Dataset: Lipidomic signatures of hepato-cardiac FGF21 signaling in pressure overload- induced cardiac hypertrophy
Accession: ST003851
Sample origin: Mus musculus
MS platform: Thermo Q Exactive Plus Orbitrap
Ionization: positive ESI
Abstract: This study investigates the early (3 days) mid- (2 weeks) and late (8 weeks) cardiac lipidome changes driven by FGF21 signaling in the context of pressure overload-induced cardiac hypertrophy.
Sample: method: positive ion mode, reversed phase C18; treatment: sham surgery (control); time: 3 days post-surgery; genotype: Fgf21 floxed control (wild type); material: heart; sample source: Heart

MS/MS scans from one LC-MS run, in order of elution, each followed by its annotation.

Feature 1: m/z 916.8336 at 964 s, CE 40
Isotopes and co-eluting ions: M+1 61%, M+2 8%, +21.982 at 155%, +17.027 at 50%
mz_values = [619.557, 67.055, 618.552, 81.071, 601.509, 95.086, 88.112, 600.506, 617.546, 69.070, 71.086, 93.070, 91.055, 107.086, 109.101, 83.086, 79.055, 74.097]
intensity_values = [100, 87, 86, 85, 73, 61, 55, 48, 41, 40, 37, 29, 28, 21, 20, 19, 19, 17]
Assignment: Composition C58H110NO6+; not identified further. Confidence 0.94.
Fragment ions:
- 67.055 C5H7+
- 69.070 C5H9+
- 71.086 C5H11+
- 79.055 C6H7+
- 81.071 C6H9+
- 83.086 C6H11+
- 91.055 C7H7+
- 93.070 C7H9+
- 95.086 C7H11+
- 107.086 C8H11+
- 109.101 C8H13+
- 601.509 C38H67NO4+•
- 619.557 C39H73NO4+•

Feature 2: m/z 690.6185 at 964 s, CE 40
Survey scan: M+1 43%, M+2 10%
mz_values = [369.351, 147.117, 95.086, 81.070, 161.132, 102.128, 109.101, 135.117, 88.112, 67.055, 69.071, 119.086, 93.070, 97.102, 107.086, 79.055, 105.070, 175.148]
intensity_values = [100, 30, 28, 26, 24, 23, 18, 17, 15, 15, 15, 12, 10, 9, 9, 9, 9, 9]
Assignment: Composition C47H80NO2+; not identified further. Class: Steroids and steroid derivatives. Confidence 1.00.
Fragment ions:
- 67.055 C5H7+
- 69.071 C5H9+
- 79.055 C6H7+
- 81.070 C6H9+
- 93.070 C7H9+
- 95.086 C7H11+
- 97.102 C7H13+
- 105.070 C8H9+
- 107.086 C8H11+
- 109.101 C8H13+
- 119.086 C9H11+
- 135.117 C10H15+
- 147.117 C11H15+
- 161.132 C12H17+
- 175.148 C13H19+
- 369.351 C27H45+

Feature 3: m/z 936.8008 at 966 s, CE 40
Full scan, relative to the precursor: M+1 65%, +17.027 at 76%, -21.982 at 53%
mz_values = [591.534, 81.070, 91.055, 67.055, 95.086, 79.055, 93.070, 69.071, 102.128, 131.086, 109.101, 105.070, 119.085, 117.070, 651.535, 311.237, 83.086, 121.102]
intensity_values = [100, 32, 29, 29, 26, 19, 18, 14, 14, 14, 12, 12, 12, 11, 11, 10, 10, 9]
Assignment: Composition C60H106NO6+; not identified further. Confidence 0.91.
Fragment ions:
- 67.055 C5H7+
- 69.071 C5H9+
- 79.055 C6H7+
- 81.070 C6H9+
- 83.086 C6H11+
- 91.055 C7H7+
- 93.070 C7H9+
- 95.086 C7H11+
- 105.070 C8H9+
- 109.101 C8H13+
- 117.070 C9H9+
- 119.085 C9H11+
- 121.102 C9H13+
- 131.086 C10H11+
- 311.237 C22H31O+
- 591.534 C38H71O4+
- 651.535 C43H71O4+

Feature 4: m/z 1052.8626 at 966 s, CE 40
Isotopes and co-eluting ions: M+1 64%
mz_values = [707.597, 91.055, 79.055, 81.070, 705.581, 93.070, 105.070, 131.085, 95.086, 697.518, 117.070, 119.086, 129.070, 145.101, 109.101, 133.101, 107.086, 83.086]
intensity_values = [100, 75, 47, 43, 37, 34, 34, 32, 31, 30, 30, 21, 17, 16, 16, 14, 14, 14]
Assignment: Likely formula C69H110O6 ([M+NH4]+, ion C69H114NO6+). Confidence 0.92.
Fragment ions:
- 79.055 C6H7+
- 81.070 C6H9+
- 83.086 C6H11+
- 91.055 C7H7+
- 93.070 C7H9+
- 95.086 C7H11+
- 105.070 C8H9+
- 107.086 C8H11+
- 109.101 C8H13+
- 117.070 C9H9+
- 119.086 C9H11+
- 129.070 C10H9+
- 131.085 C10H11+
- 133.101 C10H13+
- 145.101 C11H13+
- 697.518 C47H69O4+
- 705.581 C47H77O4+
- 707.597 C47H79O4+

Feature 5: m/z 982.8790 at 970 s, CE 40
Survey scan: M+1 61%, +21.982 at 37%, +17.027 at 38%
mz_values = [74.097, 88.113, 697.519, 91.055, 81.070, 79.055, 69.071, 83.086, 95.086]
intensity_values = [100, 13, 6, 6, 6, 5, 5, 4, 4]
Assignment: Composition C63H116NO6+; not identified further. Confidence 0.97.
Fragment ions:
- 69.071 C5H9+
- 79.055 C6H7+
- 81.070 C6H9+
- 83.086 C6H11+
- 91.055 C7H7+
- 95.086 C7H11+

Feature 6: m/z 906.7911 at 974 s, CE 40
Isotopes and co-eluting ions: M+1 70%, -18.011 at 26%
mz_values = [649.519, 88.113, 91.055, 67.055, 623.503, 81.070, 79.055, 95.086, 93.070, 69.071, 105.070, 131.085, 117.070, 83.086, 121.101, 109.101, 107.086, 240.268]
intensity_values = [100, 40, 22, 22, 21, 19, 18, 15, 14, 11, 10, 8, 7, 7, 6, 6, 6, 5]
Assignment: Composition C59H104NO5+; not identified further. This ion alone may not settle the call. Confidence 0.98.
Fragment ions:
- 67.055 C5H7+
- 69.071 C5H9+
- 79.055 C6H7+
- 81.070 C6H9+
- 83.086 C6H11+
- 88.113 C5H14N+
- 91.055 C7H7+
- 93.070 C7H9+
- 95.086 C7H11+
- 105.070 C8H9+
- 107.086 C8H11+
- 109.101 C8H13+
- 117.070 C9H9+
- 121.101 C9H13+
- 131.085 C10H11+
- 240.268 C16H34N+
- 623.503 C41H67O4+
- 649.519 C43H69O4+

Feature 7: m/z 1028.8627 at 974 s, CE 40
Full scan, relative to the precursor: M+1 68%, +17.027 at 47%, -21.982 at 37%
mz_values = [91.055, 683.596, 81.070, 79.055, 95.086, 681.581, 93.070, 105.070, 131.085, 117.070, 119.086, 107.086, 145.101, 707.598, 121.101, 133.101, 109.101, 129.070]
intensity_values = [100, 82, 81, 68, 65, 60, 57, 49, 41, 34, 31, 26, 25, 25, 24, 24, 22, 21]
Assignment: Composition C65H115NNaO6+; not identified further. This ion alone may not settle the call. Confidence 0.95.
Fragment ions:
- 79.055 C6H7+
- 81.070 C6H9+
- 91.055 C7H7+
- 93.070 C7H9+
- 95.086 C7H11+
- 105.070 C8H9+
- 107.086 C8H11+
- 109.101 C8H13+
- 117.070 C9H9+
- 119.086 C9H11+
- 121.101 C9H13+
- 129.070 C10H9+
- 131.085 C10H11+
- 133.101 C10H13+
- 145.101 C11H13+

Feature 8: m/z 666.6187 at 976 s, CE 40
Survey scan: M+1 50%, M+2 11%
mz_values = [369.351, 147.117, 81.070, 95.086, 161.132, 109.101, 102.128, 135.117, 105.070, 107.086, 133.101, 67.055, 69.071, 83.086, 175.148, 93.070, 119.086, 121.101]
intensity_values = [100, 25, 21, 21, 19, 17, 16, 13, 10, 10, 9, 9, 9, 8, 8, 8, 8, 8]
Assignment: Composition C45H80NO2+; not identified further. Confidence 1.00.
Fragment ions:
- 67.055 C5H7+
- 69.071 C5H9+
- 81.070 C6H9+
- 83.086 C6H11+
- 93.070 C7H9+
- 95.086 C7H11+
- 105.070 C8H9+
- 107.086 C8H11+
- 109.101 C8H13+
- 119.086 C9H11+
- 121.101 C9H13+
- 133.101 C10H13+
- 135.117 C10H15+
- 147.117 C11H15+
- 161.132 C12H17+
- 175.148 C13H19+
- 369.351 C27H45+
